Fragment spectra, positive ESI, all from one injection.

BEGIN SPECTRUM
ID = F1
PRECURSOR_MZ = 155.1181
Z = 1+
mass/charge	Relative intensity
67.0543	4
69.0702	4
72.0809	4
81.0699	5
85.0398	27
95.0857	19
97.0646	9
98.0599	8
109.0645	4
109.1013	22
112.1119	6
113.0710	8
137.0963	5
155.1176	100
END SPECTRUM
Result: The ion is C8H15N2O+. tR 2.9 min.
Peak assignments: m/z 67.0543 C5H7+ (loss of C3H8N2O); m/z 69.0702 C5H9+ (loss of C3H6N2O); m/z 72.0809 C4H10N+ (loss of C4H5NO); m/z 81.0699 C6H9+ (loss of C2H6N2O); m/z 85.0398 C3H5N2O+ (loss of C5H10); m/z 95.0857 C7H11+ (loss of CH4N2O); m/z 97.0646 C6H9O+ (loss of C2H6N2); m/z 98.0599 C5H8NO+ (loss of C3H7N); m/z 109.0645 C7H9O+ (loss of CH6N2); m/z 112.1119 C7H14N+ (loss of HNCO); m/z 113.0710 C5H9N2O+ (loss of C3H6); m/z 155.1176 C8H15N2O+ (precursor)

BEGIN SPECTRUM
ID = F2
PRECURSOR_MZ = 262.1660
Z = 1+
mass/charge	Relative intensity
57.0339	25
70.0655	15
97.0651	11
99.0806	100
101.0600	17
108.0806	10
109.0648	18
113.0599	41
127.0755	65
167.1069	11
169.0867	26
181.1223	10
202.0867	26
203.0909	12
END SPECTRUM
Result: Ion C12H24NO5+, likely [M+NH4]+ of C12H20O5; structure open. tR 3.0 min.
Peak assignments: m/z 57.0339 C3H5O+; m/z 97.0651 C6H9O+ (loss of C6H15NO4); m/z 99.0806 C6H11O+ (loss of C6H13NO4); m/z 101.0600 C5H9O2+ (loss of C7H15NO3); m/z 109.0648 C7H9O+ (loss of C5H15NO4); m/z 113.0599 C6H9O2+ (loss of C6H15NO3); m/z 127.0755 C7H11O2+ (loss of C5H13NO3); m/z 167.1069 C10H15O2+ (loss of C2H9NO3); m/z 169.0867 C9H13O3+ (loss of C3H11NO2); m/z 181.1223 C11H17O2+ (loss of CH7NO3)

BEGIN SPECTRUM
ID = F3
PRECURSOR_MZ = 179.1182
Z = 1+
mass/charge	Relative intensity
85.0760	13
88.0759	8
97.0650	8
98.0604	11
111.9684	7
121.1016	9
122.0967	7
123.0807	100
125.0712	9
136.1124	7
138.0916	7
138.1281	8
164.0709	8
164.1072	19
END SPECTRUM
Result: The ion is C10H15N2O+. tR 3.0 min.
Peak assignments: m/z 85.0760 C4H9N2+ (loss of C6H6O); m/z 88.0759 C4H10NO+ (loss of C6H5N); m/z 97.0650 C6H9O+ (loss of C4H6N2); m/z 98.0604 C5H8NO+ (loss of C5H7N); m/z 121.1016 C9H13+ (loss of CH2N2O); m/z 122.0967 C8H12N+ (loss of C2H3NO); m/z 123.0807 C8H11O+ (loss of C2H4N2); m/z 125.0712 C6H9N2O+ (loss of C4H6); m/z 136.1124 C9H14N+ (loss of HNCO); m/z 138.0916 C8H12NO+ (loss of C2H3N)

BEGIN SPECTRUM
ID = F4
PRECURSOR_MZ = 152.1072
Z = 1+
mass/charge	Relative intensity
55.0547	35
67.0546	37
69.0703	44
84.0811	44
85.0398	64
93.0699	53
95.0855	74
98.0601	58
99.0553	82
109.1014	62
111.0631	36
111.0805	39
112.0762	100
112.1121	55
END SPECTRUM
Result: The ion is C9H14NO+. tR 3.0 min.
Peak assignments: m/z 55.0547 C4H7+ (loss of C5H7NO); m/z 67.0546 C5H7+ (loss of C4H7NO); m/z 69.0703 C5H9+ (loss of C4H5NO); m/z 84.0811 C5H10N+ (loss of C4H4O); m/z 93.0699 C7H9+ (loss of C2H5NO); m/z 95.0855 C7H11+ (loss of C2H3NO); m/z 98.0601 C5H8NO+ (loss of C4H6); m/z 109.1014 C8H13+ (loss of HNCO); m/z 111.0805 C7H11O+ (loss of C2H3N); m/z 112.0762 C6H10NO+ (loss of C3H4)

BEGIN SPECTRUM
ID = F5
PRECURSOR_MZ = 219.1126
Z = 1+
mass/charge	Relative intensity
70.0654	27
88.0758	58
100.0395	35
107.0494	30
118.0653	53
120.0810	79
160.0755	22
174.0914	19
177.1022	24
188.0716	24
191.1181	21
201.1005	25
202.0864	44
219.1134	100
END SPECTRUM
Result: The ion is C12H15N2O2+. tR 3.0 min.
Peak assignments: m/z 70.0654 C4H8N+ (loss of C8H7NO2); m/z 88.0758 C4H10NO+ (loss of C8H5NO); m/z 100.0395 C4H6NO2+ (loss of C8H9N); m/z 107.0494 C7H7O+ (loss of C5H8N2O); m/z 118.0653 C8H8N+ (loss of C4H7NO2); m/z 120.0810 C8H10N+ (loss of C4H5NO2); m/z 160.0755 C10H10NO+ (loss of C2H5NO); m/z 174.0914 C11H12NO+ (loss of CH3NO); m/z 177.1022 C10H13N2O+ (loss of C2H2O); m/z 188.0716 C11H10NO2+ (loss of CH5N); m/z 191.1181 C11H15N2O+ (loss of CO); m/z 202.0864 C12H12NO2+ (loss of NH3); m/z 219.1134 C12H15N2O2+ (precursor)

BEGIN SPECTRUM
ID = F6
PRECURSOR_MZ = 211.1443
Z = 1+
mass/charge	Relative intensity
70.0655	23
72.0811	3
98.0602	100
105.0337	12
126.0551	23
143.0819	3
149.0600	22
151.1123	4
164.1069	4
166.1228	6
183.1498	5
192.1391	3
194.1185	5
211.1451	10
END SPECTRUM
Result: The ion is C11H19N2O2+. Class: Carboxylic acids and derivatives. tR 3.1 min.
Peak assignments: m/z 70.0655 C4H8N+ (loss of C7H11NO2); m/z 98.0602 C5H8NO+ (loss of C6H11NO); m/z 105.0337 C7H5O+ (loss of C4H14N2O); m/z 126.0551 C6H8NO2+ (loss of C5H11N); m/z 151.1123 C10H15O+ (loss of CH4N2O); m/z 166.1228 C10H16NO+ (loss of CH3NO); m/z 183.1498 C10H19N2O+ (loss of CO); m/z 194.1185 C11H16NO2+ (loss of NH3); m/z 211.1451 C11H19N2O2+ (precursor)

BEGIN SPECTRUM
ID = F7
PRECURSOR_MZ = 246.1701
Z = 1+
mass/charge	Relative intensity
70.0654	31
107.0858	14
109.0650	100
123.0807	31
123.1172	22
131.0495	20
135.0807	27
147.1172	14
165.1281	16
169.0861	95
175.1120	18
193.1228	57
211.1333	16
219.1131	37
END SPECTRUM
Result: The ion is C12H24NO4+. tR 3.1 min.
Peak assignments: m/z 107.0858 C8H11+ (loss of C4H13NO4); m/z 109.0650 C7H9O+ (loss of C5H15NO3); m/z 123.0807 C8H11O+ (loss of C4H13NO3); m/z 123.1172 C9H15+ (loss of C3H9NO4); m/z 131.0495 C9H7O+ (loss of C3H17NO3); m/z 135.0807 C9H11O+ (loss of C3H13NO3); m/z 147.1172 C11H15+ (loss of CH9NO4); m/z 165.1281 C11H17O+ (loss of CH7NO3); m/z 169.0861 C9H13O3+ (loss of C3H11NO); m/z 175.1120 C12H15O+ (loss of H9NO3); m/z 193.1228 C12H17O2+ (loss of 2 H2O + NH3); m/z 211.1333 C12H19O3+ (loss of H2O + NH3)

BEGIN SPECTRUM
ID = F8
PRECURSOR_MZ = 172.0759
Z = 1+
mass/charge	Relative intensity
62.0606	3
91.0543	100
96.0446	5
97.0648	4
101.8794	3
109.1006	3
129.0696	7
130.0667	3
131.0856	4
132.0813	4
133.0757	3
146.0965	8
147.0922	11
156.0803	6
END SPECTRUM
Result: The ion is C11H10NO+. tR 3.1 min.
Peak assignments: m/z 91.0543 C7H7+ (loss of C4H3NO); m/z 96.0446 C5H6NO+ (loss of C6H4); m/z 129.0696 C10H9+ (loss of HNCO)

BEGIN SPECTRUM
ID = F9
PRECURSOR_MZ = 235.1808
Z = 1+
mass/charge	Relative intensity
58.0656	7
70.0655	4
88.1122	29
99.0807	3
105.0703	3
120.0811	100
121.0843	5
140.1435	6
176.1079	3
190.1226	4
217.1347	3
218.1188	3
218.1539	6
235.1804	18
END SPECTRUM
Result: The ion is C14H23N2O+. tR 3.1 min.
Peak assignments: m/z 58.0656 C3H8N+ (loss of C11H15NO); m/z 70.0655 C4H8N+ (loss of C10H15NO); m/z 88.1122 C5H14N+ (loss of C9H9NO); m/z 120.0811 C8H10N+ (loss of C6H13NO); m/z 140.1435 C9H18N+ (loss of C5H5NO); m/z 190.1226 C12H16NO+ (loss of C2H7N); m/z 218.1539 C14H20NO+ (loss of NH3); m/z 235.1804 C14H23N2O+ (precursor)

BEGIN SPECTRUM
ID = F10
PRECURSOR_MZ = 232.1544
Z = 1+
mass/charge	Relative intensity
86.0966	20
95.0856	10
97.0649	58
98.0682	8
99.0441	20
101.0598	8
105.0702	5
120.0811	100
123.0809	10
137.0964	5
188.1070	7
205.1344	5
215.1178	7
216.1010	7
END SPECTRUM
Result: The ion is C11H22NO4+. tR 3.2 min.
Peak assignments: m/z 95.0856 C7H11+ (loss of C4H11NO4); m/z 97.0649 C6H9O+ (loss of C5H13NO3); m/z 99.0441 C5H7O2+ (loss of C6H15NO2); m/z 101.0598 C5H9O2+ (loss of C6H13NO2); m/z 105.0702 C8H9+ (loss of C3H13NO4); m/z 123.0809 C8H11O+ (loss of C3H11NO3); m/z 137.0964 C9H13O+ (loss of C2H9NO3)

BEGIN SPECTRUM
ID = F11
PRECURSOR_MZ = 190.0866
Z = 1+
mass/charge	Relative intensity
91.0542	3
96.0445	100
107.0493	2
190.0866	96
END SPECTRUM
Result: The ion is C11H12NO2+. tR 3.2 min.
Peak assignments: m/z 96.0445 C5H6NO+ (loss of C6H6O); m/z 190.0866 C11H12NO2+ (precursor)

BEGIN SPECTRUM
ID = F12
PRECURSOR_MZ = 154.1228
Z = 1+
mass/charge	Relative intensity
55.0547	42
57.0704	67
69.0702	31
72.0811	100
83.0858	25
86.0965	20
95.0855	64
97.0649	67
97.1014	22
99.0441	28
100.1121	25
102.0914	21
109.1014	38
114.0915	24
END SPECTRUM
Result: The ion is C9H16NO+. tR 3.3 min.
Peak assignments: m/z 55.0547 C4H7+ (loss of C5H9NO); m/z 57.0704 C4H9+ (loss of C5H7NO); m/z 69.0702 C5H9+ (loss of C4H7NO); m/z 72.0811 C4H10N+ (loss of C5H6O); m/z 83.0858 C6H11+ (loss of C3H5NO); m/z 86.0965 C5H12N+ (loss of C4H4O); m/z 95.0855 C7H11+ (loss of C2H5NO); m/z 97.0649 C6H9O+ (loss of C3H7N); m/z 97.1014 C7H13+ (loss of C2H3NO); m/z 100.1121 C6H14N+ (loss of C3H2O); m/z 102.0914 C5H12NO+ (loss of C4H4); m/z 109.1014 C8H13+ (loss of CH3NO); m/z 114.0915 C6H12NO+ (loss of C3H4)

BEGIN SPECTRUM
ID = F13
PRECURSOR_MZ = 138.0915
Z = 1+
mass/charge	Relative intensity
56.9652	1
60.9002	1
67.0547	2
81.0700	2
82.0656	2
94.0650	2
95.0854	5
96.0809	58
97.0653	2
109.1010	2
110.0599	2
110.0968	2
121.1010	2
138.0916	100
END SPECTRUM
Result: The ion is C8H12NO+. tR 3.3 min.
Candidates, with the chance of each: 2-Acetyl-1-ethylpyrrole, CCn1cccc1C(C)=O as [M+H]+ 0.30; 6-hydroxy-8-methyl-8-azabicyclo[3.2.1]octan-3-one, CN1C2CC(=O)CC1C(O)C2 as [M+H-H2O]+ 0.05; not listed 0.65
Peak assignments: m/z 81.0700 C6H9+ (loss of C2H3NO); m/z 82.0656 C5H8N+ (loss of C3H4O); m/z 94.0650 C6H8N+ (loss of C2H4O); m/z 95.0854 C7H11+ (loss of HNCO); m/z 96.0809 C6H10N+ (loss of C2H2O); m/z 138.0916 C8H12NO+ (precursor)

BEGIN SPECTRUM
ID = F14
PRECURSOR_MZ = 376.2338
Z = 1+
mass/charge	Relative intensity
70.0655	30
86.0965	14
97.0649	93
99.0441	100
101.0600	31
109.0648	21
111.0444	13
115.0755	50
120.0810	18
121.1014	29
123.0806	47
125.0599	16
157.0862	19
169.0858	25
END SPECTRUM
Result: The ion is C18H34NO7+. tR 3.3 min.
Peak assignments: m/z 97.0649 C6H9O+; m/z 99.0441 C5H7O2+; m/z 101.0600 C5H9O2+; m/z 109.0648 C7H9O+; m/z 111.0444 C6H7O2+; m/z 115.0755 C6H11O2+; m/z 121.1014 C9H13+; m/z 123.0806 C8H11O+; m/z 125.0599 C7H9O2+; m/z 157.0862 C8H13O3+; m/z 169.0858 C9H13O3+

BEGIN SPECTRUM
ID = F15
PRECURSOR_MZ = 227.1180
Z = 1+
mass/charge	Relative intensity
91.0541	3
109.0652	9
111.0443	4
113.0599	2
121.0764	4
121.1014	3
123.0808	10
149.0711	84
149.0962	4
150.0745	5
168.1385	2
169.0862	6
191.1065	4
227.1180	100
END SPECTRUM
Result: The ion is C14H15N2O+. tR 3.3 min.
Peak assignments: m/z 109.0652 C7H9O+ (loss of C7H6N2); m/z 121.0764 C7H9N2+ (loss of C7H6O); m/z 123.0808 C8H11O+ (loss of C6H4N2); m/z 149.0711 C8H9N2O+ (loss of C6H6); m/z 149.0962 C10H13O+ (loss of C4H2N2); m/z 227.1180 C14H15N2O+ (precursor)

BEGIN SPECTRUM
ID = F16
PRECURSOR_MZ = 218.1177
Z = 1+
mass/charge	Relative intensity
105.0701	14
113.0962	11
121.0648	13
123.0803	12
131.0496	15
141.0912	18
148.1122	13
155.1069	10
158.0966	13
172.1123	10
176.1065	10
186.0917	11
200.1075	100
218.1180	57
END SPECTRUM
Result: Ion C13H16NO2+, likely [M+H]+ of C13H15NO2; structure open. tR 3.4 min.
Peak assignments: m/z 105.0701 C8H9+ (loss of C5H7NO2); m/z 113.0962 C7H13O+ (loss of C6H3NO); m/z 121.0648 C8H9O+ (loss of C5H7NO); m/z 123.0803 C8H11O+ (loss of C5H5NO); m/z 131.0496 C9H7O+ (loss of C4H9NO); m/z 141.0912 C8H13O2+ (loss of C5H3N); m/z 148.1122 C10H14N+ (loss of C3H2O2); m/z 158.0966 C11H12N+ (loss of C2H4O2); m/z 172.1123 C12H14N+ (loss of CH2O2); m/z 176.1065 C11H14NO+ (loss of C2H2O); m/z 186.0917 C12H12NO+ (loss of CH4O); m/z 200.1075 C13H14NO+ (loss of H2O); m/z 218.1180 C13H16NO2+ (precursor)

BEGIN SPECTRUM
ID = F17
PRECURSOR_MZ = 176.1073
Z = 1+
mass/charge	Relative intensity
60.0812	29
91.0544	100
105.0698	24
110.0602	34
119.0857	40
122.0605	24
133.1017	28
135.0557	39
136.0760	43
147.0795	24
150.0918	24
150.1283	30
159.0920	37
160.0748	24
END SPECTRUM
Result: The ion is C11H14NO+. tR 3.4 min.
Peak assignments: m/z 60.0812 C3H10N+ (loss of C8H4O); m/z 91.0544 C7H7+ (loss of C4H7NO); m/z 105.0698 C8H9+ (loss of C3H5NO); m/z 110.0602 C6H8NO+ (loss of C5H6); m/z 119.0857 C9H11+ (loss of C2H3NO); m/z 122.0605 C7H8NO+ (loss of C4H6); m/z 133.1017 C10H13+ (loss of HNCO); m/z 136.0760 C8H10NO+ (loss of C3H4); m/z 150.0918 C9H12NO+ (loss of C2H2)

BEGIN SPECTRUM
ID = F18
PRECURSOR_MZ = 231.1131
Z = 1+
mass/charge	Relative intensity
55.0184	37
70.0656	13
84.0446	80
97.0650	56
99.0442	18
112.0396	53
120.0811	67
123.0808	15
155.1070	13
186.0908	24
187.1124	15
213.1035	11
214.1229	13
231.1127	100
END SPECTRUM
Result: The ion is C13H15N2O2+. tR 3.4 min.
Peak assignments: m/z 55.0184 C3H3O+ (loss of C10H12N2O); m/z 70.0656 C4H8N+ (loss of C9H7NO2); m/z 84.0446 C4H6NO+ (loss of C9H9NO); m/z 97.0650 C6H9O+ (loss of C7H6N2O); m/z 99.0442 C5H7O2+ (loss of C8H8N2); m/z 112.0396 C5H6NO2+ (loss of C8H9N); m/z 120.0811 C8H10N+ (loss of C5H5NO2); m/z 123.0808 C8H11O+ (loss of C5H4N2O); m/z 186.0908 C12H12NO+ (loss of CH3NO); m/z 213.1035 C13H13N2O+ (loss of H2O); m/z 231.1127 C13H15N2O2+ (precursor)

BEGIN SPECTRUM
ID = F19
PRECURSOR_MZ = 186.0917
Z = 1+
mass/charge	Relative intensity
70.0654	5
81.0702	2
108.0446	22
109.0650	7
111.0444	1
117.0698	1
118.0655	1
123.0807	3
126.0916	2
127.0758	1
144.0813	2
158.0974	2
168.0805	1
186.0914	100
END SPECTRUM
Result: The ion is C12H12NO+. tR 3.4 min.
Peak assignments: m/z 70.0654 C4H8N+ (loss of C8H4O); m/z 81.0702 C6H9+ (loss of C6H3NO); m/z 108.0446 C6H6NO+ (loss of C6H6); m/z 109.0650 C7H9O+ (loss of C5H3N); m/z 117.0698 C9H9+ (loss of C3H3NO); m/z 118.0655 C8H8N+ (loss of C4H4O); m/z 144.0813 C10H10N+ (loss of C2H2O); m/z 158.0974 C11H12N+ (loss of CO); m/z 168.0805 C12H10N+ (loss of H2O); m/z 186.0914 C12H12NO+ (precursor)

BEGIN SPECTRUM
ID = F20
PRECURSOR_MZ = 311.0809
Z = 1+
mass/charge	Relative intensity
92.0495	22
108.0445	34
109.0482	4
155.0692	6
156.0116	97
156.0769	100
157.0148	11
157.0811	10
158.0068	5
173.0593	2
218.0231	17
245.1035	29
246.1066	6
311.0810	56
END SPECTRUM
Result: Level 2: Sulfadimethoxine | C12H14N4O4S | [M+H]+ | COc1cc(NS(=O)(=O)c2ccc(N)cc2)nc(OC)n1 Ambiguous: Sulfadoxine (COc1ncnc(NS(=O)(=O)c2ccc(N)cc2)c1OC) fits too. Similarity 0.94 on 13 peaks. tR 3.4 min.
Peak assignments: m/z 92.0495 C6H6N+; m/z 108.0445 C6H6NO+; m/z 156.0116 C6H6NO2S+ (loss of C6H9N3O2); m/z 156.0769 C6H10N3O2+ (loss of C6H5NO2S); m/z 218.0231 C6H8N3O4S+ (loss of C6H7N); m/z 245.1035 C12H13N4O2+ (loss of H2O2S); m/z 311.0810 C12H15N4O4S+ (precursor)

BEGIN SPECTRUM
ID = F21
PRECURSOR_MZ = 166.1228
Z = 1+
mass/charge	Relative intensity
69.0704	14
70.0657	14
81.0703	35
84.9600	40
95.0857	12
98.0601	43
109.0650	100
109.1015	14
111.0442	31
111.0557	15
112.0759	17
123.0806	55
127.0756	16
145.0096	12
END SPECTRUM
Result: The ion is C10H16NO+. tR 3.5 min.
Peak assignments: m/z 69.0704 C5H9+ (loss of C5H7NO); m/z 70.0657 C4H8N+ (loss of C6H8O); m/z 81.0703 C6H9+ (loss of C4H7NO); m/z 95.0857 C7H11+ (loss of C3H5NO); m/z 98.0601 C5H8NO+ (loss of C5H8); m/z 109.0650 C7H9O+ (loss of C3H7N); m/z 109.1015 C8H13+ (loss of C2H3NO); m/z 112.0759 C6H10NO+ (loss of C4H6); m/z 123.0806 C8H11O+ (loss of C2H5N)

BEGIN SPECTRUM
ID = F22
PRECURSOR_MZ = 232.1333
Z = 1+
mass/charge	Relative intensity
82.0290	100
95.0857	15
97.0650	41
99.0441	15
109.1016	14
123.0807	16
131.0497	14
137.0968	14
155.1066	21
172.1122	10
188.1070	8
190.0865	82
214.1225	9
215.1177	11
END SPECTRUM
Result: The ion is C14H18NO2+. tR 3.5 min.
Peak assignments: m/z 82.0290 C4H4NO+ (loss of C10H14O); m/z 95.0857 C7H11+ (loss of C7H7NO2); m/z 97.0650 C6H9O+ (loss of C8H9NO); m/z 99.0441 C5H7O2+ (loss of C9H11N); m/z 109.1016 C8H13+ (loss of C6H5NO2); m/z 123.0807 C8H11O+ (loss of C6H7NO); m/z 131.0497 C9H7O+ (loss of C5H11NO); m/z 137.0968 C9H13O+ (loss of C5H5NO); m/z 155.1066 C9H15O2+ (loss of C5H3N); m/z 172.1122 C12H14N+ (loss of C2H4O2); m/z 188.1070 C12H14NO+ (loss of C2H4O); m/z 190.0865 C11H12NO2+ (loss of C3H6); m/z 214.1225 C14H16NO+ (loss of H2O)

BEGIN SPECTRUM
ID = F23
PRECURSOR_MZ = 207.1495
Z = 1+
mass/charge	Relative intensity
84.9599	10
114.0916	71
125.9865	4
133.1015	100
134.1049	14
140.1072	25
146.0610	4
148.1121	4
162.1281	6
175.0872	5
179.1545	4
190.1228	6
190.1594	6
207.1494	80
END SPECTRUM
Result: The ion is C12H19N2O+. tR 3.6 min.
Peak assignments: m/z 114.0916 C6H12NO+ (loss of C6H7N); m/z 133.1015 C10H13+ (loss of C2H6N2O); m/z 140.1072 C8H14NO+ (loss of C4H5N); m/z 162.1281 C11H16N+ (loss of CH3NO); m/z 179.1545 C11H19N2+ (loss of CO); m/z 190.1228 C12H16NO+ (loss of NH3); m/z 207.1494 C12H19N2O+ (precursor)

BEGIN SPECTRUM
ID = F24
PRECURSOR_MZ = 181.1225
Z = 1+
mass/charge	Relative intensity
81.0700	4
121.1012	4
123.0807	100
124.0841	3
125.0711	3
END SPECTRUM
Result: Ion C11H17O2+, likely [M+H]+ of C11H16O2; structure open. tR 3.6 min.
Candidates for C11H16O2 [M+H]+, with the chance of each: 3,4,4-trimethyl-5-(2-oxopropyl)cyclopent-2-en-1-one, CC(=O)CC1C(=O)C=C(C)C1(C)C 0.07; 3-methyl-2-(3-oxobutyl)cyclohex-2-en-1-one, CC(=O)CCC1=C(C)CCCC1=O 0.06; not listed 0.87
Peak assignments: m/z 123.0807 C8H11O+ (loss of C3H6O)

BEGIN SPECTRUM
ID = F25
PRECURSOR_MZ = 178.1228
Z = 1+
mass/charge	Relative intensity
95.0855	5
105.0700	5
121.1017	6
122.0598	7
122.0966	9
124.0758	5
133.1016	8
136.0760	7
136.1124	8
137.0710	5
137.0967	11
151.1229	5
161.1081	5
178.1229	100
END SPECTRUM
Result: The ion is C11H16NO+. tR 3.6 min.
Peak assignments: m/z 95.0855 C7H11+ (loss of C4H5NO); m/z 105.0700 C8H9+ (loss of C3H7NO); m/z 121.1017 C9H13+ (loss of C2H3NO); m/z 122.0598 C7H8NO+ (loss of C4H8); m/z 122.0966 C8H12N+ (loss of C3H4O); m/z 124.0758 C7H10NO+ (loss of C4H6); m/z 133.1016 C10H13+ (loss of CH3NO); m/z 136.0760 C8H10NO+ (loss of C3H6); m/z 136.1124 C9H14N+ (loss of C2H2O); m/z 137.0967 C9H13O+ (loss of C2H3N); m/z 178.1229 C11H16NO+ (precursor)

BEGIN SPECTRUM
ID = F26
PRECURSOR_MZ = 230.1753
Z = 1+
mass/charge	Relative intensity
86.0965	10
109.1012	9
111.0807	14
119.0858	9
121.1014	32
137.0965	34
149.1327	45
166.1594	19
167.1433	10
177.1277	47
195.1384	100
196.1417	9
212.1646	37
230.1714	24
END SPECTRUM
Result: The ion is C12H24NO3+. tR 3.6 min.
Peak assignments: m/z 109.1012 C8H13+ (loss of C4H11NO3); m/z 111.0807 C7H11O+ (loss of C5H13NO2); m/z 119.0858 C9H11+ (loss of C3H13NO3); m/z 121.1014 C9H13+ (loss of C3H11NO3); m/z 137.0965 C9H13O+ (loss of C3H11NO2); m/z 149.1327 C11H17+ (loss of CH7NO3); m/z 166.1594 C11H20N+ (loss of CH2O2 + H2O); m/z 167.1433 C11H19O+ (loss of CH5NO2); m/z 177.1277 C12H17O+ (loss of 2 H2O + NH3); m/z 195.1384 C12H19O2+ (loss of H2O + NH3); m/z 212.1646 C12H22NO2+ (loss of H2O)

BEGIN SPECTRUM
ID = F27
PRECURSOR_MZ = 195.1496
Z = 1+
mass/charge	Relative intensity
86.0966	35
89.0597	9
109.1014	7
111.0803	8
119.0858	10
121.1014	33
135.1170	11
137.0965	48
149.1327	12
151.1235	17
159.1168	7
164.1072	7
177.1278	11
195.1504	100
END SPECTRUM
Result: The ion is C11H19N2O+. tR 3.6 min.
Peak assignments: m/z 86.0966 C5H12N+ (loss of C6H7NO); m/z 109.1014 C8H13+ (loss of C3H6N2O); m/z 111.0803 C7H11O+ (loss of C4H8N2); m/z 119.0858 C9H11+ (loss of C2H8N2O); m/z 121.1014 C9H13+ (loss of C2H6N2O); m/z 135.1170 C10H15+ (loss of CH4N2O); m/z 137.0965 C9H13O+ (loss of C2H6N2); m/z 151.1235 C9H15N2+ (loss of C2H4O); m/z 164.1072 C10H14NO+ (loss of CH5N); m/z 195.1504 C11H19N2O+ (precursor)

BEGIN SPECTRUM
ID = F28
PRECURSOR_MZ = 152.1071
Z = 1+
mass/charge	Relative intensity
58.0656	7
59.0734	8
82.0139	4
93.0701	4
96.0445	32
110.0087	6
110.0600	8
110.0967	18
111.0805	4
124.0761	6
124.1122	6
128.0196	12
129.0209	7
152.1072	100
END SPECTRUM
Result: The ion is C9H14NO+. tR 3.6 min.
Peak assignments: m/z 58.0656 C3H8N+ (loss of C6H6O); m/z 93.0701 C7H9+ (loss of C2H5NO); m/z 96.0445 C5H6NO+ (loss of C4H8); m/z 110.0600 C6H8NO+ (loss of C3H6); m/z 110.0967 C7H12N+ (loss of C2H2O); m/z 111.0805 C7H11O+ (loss of C2H3N); m/z 124.0761 C7H10NO+ (loss of C2H4); m/z 124.1122 C8H14N+ (loss of CO); m/z 152.1072 C9H14NO+ (precursor)

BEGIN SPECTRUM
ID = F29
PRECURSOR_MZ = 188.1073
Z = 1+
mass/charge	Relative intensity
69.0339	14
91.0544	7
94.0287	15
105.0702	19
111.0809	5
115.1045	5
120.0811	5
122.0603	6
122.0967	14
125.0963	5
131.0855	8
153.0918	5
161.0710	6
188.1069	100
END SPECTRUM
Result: The ion is C12H14NO+. tR 3.7 min.
Peak assignments: m/z 69.0339 C4H5O+ (loss of C8H9N); m/z 91.0544 C7H7+ (loss of C5H7NO); m/z 94.0287 C5H4NO+ (loss of C7H10); m/z 105.0702 C8H9+ (loss of C4H5NO); m/z 111.0809 C7H11O+ (loss of C5H3N); m/z 120.0811 C8H10N+ (loss of C4H4O); m/z 122.0603 C7H8NO+ (loss of C5H6); m/z 122.0967 C8H12N+ (loss of C4H2O); m/z 131.0855 C10H11+ (loss of C2H3NO); m/z 188.1069 C12H14NO+ (precursor)

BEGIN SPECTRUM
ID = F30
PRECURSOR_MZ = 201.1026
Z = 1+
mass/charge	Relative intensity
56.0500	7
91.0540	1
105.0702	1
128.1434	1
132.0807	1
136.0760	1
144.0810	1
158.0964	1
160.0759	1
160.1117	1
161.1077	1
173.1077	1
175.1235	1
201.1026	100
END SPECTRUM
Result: Tentative composition C12H13N2O+. tR 3.7 min.
Peak assignments: m/z 56.0500 C3H6N+ (loss of C9H7NO); m/z 91.0540 C7H7+ (loss of C5H6N2O); m/z 105.0702 C8H9+ (loss of C4H4N2O); m/z 132.0807 C9H10N+ (loss of C3H3NO); m/z 136.0760 C8H10NO+ (loss of C4H3N); m/z 144.0810 C10H10N+ (loss of C2H3NO); m/z 158.0964 C11H12N+ (loss of HNCO); m/z 160.0759 C10H10NO+ (loss of C2H3N); m/z 173.1077 C11H13N2+ (loss of CO); m/z 201.1026 C12H13N2O+ (precursor)

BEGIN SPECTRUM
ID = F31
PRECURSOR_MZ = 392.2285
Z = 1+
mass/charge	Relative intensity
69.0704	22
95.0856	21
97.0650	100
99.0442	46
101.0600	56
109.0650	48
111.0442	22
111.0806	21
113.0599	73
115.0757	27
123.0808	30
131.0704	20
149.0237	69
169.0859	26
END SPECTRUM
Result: Ion C18H34NO8+, likely [M+NH4]+ of C18H30O8; structure open. tR 3.7 min.
Candidates for C18H30O8 [M+NH4]+, with the chance of each: CC(OCC1CO1)C(OCC1CO1)C(OCC1CO1)C(C)OCC1CO1 0.07; C(OCC(COCC1CO1)C(COCC1CO1)COCC1CO1)C1CO1 0.04; not listed 0.89
Peak assignments: m/z 69.0704 C5H9+; m/z 95.0856 C7H11+; m/z 97.0650 C6H9O+; m/z 99.0442 C5H7O2+; m/z 101.0600 C5H9O2+; m/z 109.0650 C7H9O+; m/z 111.0442 C6H7O2+; m/z 111.0806 C7H11O+; m/z 113.0599 C6H9O2+; m/z 115.0757 C6H11O2+; m/z 123.0808 C8H11O+; m/z 131.0704 C6H11O3+; m/z 149.0237 C8H5O3+; m/z 169.0859 C9H13O3+

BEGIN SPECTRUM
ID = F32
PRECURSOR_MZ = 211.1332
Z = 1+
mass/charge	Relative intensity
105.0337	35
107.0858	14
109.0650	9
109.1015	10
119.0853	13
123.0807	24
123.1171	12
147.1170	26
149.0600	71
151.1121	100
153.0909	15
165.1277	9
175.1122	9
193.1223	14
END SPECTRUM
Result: The ion is C12H19O3+. tR 3.7 min.
Peak assignments: m/z 105.0337 C7H5O+ (loss of C5H14O2); m/z 107.0858 C8H11+ (loss of C4H8O3); m/z 109.0650 C7H9O+ (loss of C5H10O2); m/z 109.1015 C8H13+ (loss of C4H6O3); m/z 119.0853 C9H11+ (loss of C3H8O3); m/z 123.0807 C8H11O+ (loss of C4H8O2); m/z 123.1171 C9H15+ (loss of C3H4O3); m/z 147.1170 C11H15+ (loss of CH2O2 + H2O); m/z 149.0600 C9H9O2+ (loss of C3H10O); m/z 151.1121 C10H15O+ (loss of C2H4O2); m/z 153.0909 C9H13O2+ (loss of C3H6O); m/z 165.1277 C11H17O+ (loss of CH2O2); m/z 175.1122 C12H15O+ (loss of 2 H2O); m/z 193.1223 C12H17O2+ (loss of H2O)

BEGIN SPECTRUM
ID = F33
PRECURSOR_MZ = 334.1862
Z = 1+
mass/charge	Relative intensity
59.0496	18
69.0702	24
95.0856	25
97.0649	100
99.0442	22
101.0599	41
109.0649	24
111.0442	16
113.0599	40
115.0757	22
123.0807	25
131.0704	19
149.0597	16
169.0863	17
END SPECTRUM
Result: The ion is C15H28NO7+. tR 3.7 min.
Peak assignments: m/z 59.0496 C3H7O+; m/z 69.0702 C5H9+; m/z 95.0856 C7H11+; m/z 97.0649 C6H9O+; m/z 99.0442 C5H7O2+; m/z 101.0599 C5H9O2+; m/z 109.0649 C7H9O+; m/z 111.0442 C6H7O2+; m/z 113.0599 C6H9O2+; m/z 115.0757 C6H11O2+; m/z 123.0807 C8H11O+; m/z 131.0704 C6H11O3+; m/z 149.0597 C9H9O2+ (loss of C6H19NO5); m/z 169.0863 C9H13O3+ (loss of C6H15NO4)

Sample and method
Species: Homo sapiens
Instrument: Q Exactive
Preparation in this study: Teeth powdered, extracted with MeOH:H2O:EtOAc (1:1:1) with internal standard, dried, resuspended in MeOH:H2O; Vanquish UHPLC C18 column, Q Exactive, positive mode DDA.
Material: tooth crown (enamel and dentin)
Method: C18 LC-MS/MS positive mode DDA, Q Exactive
Treatment: hydrogen peroxide bleaching
Dataset: phase 3 300 human teeth samples
